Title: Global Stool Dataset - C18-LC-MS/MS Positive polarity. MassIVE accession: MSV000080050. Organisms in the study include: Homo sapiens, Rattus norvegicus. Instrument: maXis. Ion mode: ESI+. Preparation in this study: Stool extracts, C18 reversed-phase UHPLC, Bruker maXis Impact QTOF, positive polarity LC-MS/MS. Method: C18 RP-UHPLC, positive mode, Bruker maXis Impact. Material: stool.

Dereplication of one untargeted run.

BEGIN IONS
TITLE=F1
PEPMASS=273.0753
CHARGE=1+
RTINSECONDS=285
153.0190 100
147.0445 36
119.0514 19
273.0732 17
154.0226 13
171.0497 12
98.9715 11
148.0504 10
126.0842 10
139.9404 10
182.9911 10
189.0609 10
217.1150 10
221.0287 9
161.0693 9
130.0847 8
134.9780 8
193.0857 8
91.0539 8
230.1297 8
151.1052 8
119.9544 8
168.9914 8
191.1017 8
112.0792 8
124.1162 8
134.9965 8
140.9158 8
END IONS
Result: Fragments: 153.0190 C7H5O4+, 147.0445 C9H7O2+, 91.0539 C7H7+. Composition C15H13O5+; not identified further. Estimated probability 1.00.

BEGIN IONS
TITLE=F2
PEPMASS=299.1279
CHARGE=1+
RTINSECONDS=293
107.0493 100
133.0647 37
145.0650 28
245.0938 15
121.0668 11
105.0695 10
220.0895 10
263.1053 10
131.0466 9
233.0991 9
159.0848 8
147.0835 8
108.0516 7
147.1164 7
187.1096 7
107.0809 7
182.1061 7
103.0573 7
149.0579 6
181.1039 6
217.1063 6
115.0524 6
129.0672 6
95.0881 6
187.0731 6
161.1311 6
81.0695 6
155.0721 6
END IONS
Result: Composition C18H19O4+; not identified further. Estimated probability 1.00.
Ranked candidates for C18H18O4 [M+H]+: 0.28 Enterolactone, O=C1OCC(Cc2cccc(O)c2)C1Cc1cccc(O)c1; 0.04 3,4-bis[(4-hydroxyphenyl)methyl]oxolan-2-one, O=C1OCC(Cc2ccc(O)cc2)C1Cc1ccc(O)cc1; 0.68 something else

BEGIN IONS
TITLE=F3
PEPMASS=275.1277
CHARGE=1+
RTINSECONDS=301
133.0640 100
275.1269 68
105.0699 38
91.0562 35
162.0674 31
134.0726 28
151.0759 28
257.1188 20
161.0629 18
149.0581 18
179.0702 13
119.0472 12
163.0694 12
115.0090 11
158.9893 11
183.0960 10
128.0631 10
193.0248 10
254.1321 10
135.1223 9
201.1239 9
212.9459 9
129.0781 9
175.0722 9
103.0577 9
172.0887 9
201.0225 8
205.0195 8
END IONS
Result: Composition C16H19O4+; not identified further. Estimated probability 0.95.

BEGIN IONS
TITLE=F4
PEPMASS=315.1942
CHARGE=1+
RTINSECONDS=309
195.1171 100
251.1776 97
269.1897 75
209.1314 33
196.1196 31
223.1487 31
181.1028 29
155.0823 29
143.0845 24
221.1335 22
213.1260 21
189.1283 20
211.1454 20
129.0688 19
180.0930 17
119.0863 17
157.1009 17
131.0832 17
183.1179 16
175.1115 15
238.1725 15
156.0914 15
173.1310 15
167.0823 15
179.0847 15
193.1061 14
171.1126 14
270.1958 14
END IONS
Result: Peaks explained: 269.1897 C19H25O+, 251.1776 C19H23+, 223.1487 C17H19+, 209.1314 C16H17+, 195.1171 C15H15+, 143.0845 C11H11+. Composition C20H27O3+; not identified further. Estimated probability 0.99.
Ranked candidates for C20H28O4 [M+H-H2O]+: 0.10 CC(C)(O)c1ccc2c(c1)C(O)CC1C(C)(C(=O)O)CCCC21C; 0.04 CC(C)(O)c1ccc2c(c1)CCC1C(C)(C(=O)O)CCC(O)C21C; 0.03 1beta,7beta-Dihydroxydehydroabietic acid, CC(C)c1ccc2c(c1)C(O)CC1C(C)(C(=O)O)CCC(O)C21C; 0.83 something else
